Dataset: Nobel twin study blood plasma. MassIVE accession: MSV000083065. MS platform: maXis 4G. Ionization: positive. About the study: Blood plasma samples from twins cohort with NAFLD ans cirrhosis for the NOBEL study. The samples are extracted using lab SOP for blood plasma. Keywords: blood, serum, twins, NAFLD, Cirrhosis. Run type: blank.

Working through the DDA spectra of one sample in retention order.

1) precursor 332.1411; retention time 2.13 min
Main peaks (>25%)	288.1532 [C16H19FN3O+], 332.1416 [C17H19FN3O3+ (precursor)]
Other peaks (<25%)	136.0563 [C8H7FN+], 156.0153, 176.0753 [C10H9FN2+•], 184.0897 [C8H11FN3O+], 185.0719, 194.8076, 201.0646, 203.0617, 204.0723, 205.0749, 217.0821, 218.0408, 219.0938 [C12H12FN2O+], 231.0592, 231.0932, 232.1289, 233.1122, 245.1102 [C14H14FN2O+], 252.0645, 268.1360, 277.0787, 289.1505, 294.1272 [C14H17FN3O3+], 307.2094, 314.1313 [C17H17FN3O2+], 315.1327
Assignment: C17H19FN3O3+; most likely C17H18FN3O3 as [M+H]+. No structure assigned. (p = 1.00)

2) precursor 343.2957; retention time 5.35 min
Main peaks (>25%)	240.2325 [C15H30NO+]
Other peaks (<25%)	85.0292 [C4H5O2+], 241.2372, 245.0759
Assignment: The ion is C19H39N2O3+. Class: Carboxylic acids and derivatives. (p = 0.98)

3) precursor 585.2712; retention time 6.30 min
Main peaks (>25%)	239.1179 [C15H15N2O+], 253.1350 [C16H17N2O+], 345.1436, 585.2751 [C33H37N4O6+ (precursor)]
Other peaks (<25%)	116.0592, 195.1095 [C5H15N4O4+], 209.0786 [C6H13N2O6+], 223.9599, 225.1050, 226.1076 [C11H16NO4+], 236.1090 [C16H14NO+], 238.1127, 252.2155, 254.1380, 255.2383, 286.1309 [C13H20NO6+], 324.8980, 346.1478, 353.3448, 359.0453, 372.9141, 395.4734, 419.9800, 480.0849, 484.5512, 502.2186, 507.5099, 543.2015
Assignment: The ion is C33H37N4O6+. (p = 0.96).
Ranked candidates for C33H36N4O6 [M+H]+: C=CC1=C(C)C(=O)NC1=Cc1[nH]c(Cc2[nH]c(C=C3NC(=O)C(C)=C3CCC(=O)O)c(CCC(=O)O)c2C)c(C=C)c1C 0.08; C=CC1=C(C)C(=Cc2[nH]c(Cc3[nH]c(C=C4NC(=O)C(C)=C4CCC(=O)O)c(CCC(=O)O)c3C)c(C)c2C=C)NC1=O 0.06; C=C=c1c(C)c(O)[nH]c1=Cc1[nH]c(Cc2[nH]c(C=c3[nH]c(O)c(C)c3=C=C)c(C)c2CCC(=O)O)c(CCC(=O)O)c1C 0.06; C=Cc1c(Cc2[nH]c(C=c3[nH]c(O)c(C)c3=CCC(=O)O)c(C)c2C=C)[nH]c(C=c2[nH]c(O)c(C)c2=CCC(=O)O)c1C 0.04; something else 0.76

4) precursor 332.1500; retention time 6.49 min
Main peaks (>25%)	149.0603 [C9H9O2+]
Other peaks (<25%)	105.0334 [C7H5O+ benzoyl], 150.0641
Assignment: C18H18O5, seen as [M+NH4]+; assigned to Diethylene glycol dibenzoate, O=C(OCCOCCOC(=O)c1ccccc1)c1ccccc1. (p = 0.97).
Ranked candidates for C18H18O5 [M+NH4]+: Diethylene glycol dibenzoate, O=C(OCCOCCOC(=O)c1ccccc1)c1ccccc1 0.97; something else 0.03

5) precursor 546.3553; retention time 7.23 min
Main peaks (>25%)	184.0744 [C5H15NO4P+], 546.3600 [C28H53NO7P+ (precursor)]
Other peaks (<25%)	86.0973 [C5H12N+], 143.1060, 145.1056, 174.9938, 185.0765, 198.0833, 206.0764, 257.0719, 258.9670, 261.9026, 296.1577, 309.0933, 356.1667, 441.4917, 471.9782, 482.5261, 489.4864, 495.1713, 501.2693, 502.8134, 508.4934, 514.2119, 520.0157, 526.5112, 526.9913, 527.4991
Assignment: The ion is C28H53NO7P+. (p = 0.96)

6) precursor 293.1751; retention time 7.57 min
Main peaks (>25%)	181.0493 [C9H9O4+], 195.1022 [C11H15O3+], 209.1171 [C12H17O3+], 237.1139 [C13H17O4+], 293.1765
Other peaks (<25%)	93.0081, 111.0844, 121.0668, 135.0452 [C8H7O2+], 137.0259, 143.0918, 153.0548 [C8H9O3+], 154.0551, 163.0387 [C9H7O3+], 163.0794, 197.1356, 210.1219, 225.0701, 226.9527, 237.0844, 238.0777, 238.1115, 239.1212, 251.1310, 251.1783, 253.0018, 263.0375, 291.1955
Assignment: The ion is C17H25O4+. (p = 0.95)

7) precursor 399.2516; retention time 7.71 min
Main peaks (>25%)	101.0961 [C6H13O+], 199.0737 [C6H16O5P+], 299.1628 [C12H28O6P+], 399.2520 [C18H40O7P+ (precursor)]
Other peaks (<25%)	83.0865 [C6H11+], 85.0277 [C4H5O2+], 143.0082, 200.0773, 243.1010 [C8H20O6P+], 281.1383, 300.1662, 301.1731
Assignment: Tri(butoxyethyl)phosphate, CCCCOCCOP(=O)(OCCOCCCC)OCCOCCCC or a close isomer (C18H39O7P, [M+H]+). Class: Organic phosphoric acids and derivatives. (p = 0.92).
Ranked candidates for C18H39O7P [M+H]+: Tri(butoxyethyl)phosphate, CCCCOCCOP(=O)(OCCOCCCC)OCCOCCCC 0.44; tris[2-(2-methylpropoxy)ethyl] phosphate, CC(C)COCCOP(=O)(OCCOCC(C)C)OCCOCC(C)C 0.03; something else 0.53

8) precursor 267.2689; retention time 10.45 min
Main peaks (>25%)	81.0700 [C6H9+], 83.0868 [C6H11+], 85.1007 [C6H13+], 95.0861 [C7H11+], 97.0998, 123.1168 [C9H15+], 190.0036, 208.0115, 267.2691 [C18H35O+ (precursor)]
Other peaks (<25%)	85.0657 [C5H9O+], 86.1028, 99.1169 [C7H15+], 109.1005, 111.1178 [C8H15+], 116.9691, 124.1220, 125.1310, 127.9663, 131.0033, 141.1666, 141.9861, 151.1486 [C11H19+], 158.9856, 169.1580, 185.0616, 187.9861, 226.2554, 249.0787
Assignment: The ion is C18H35O+. (p = 1.00)
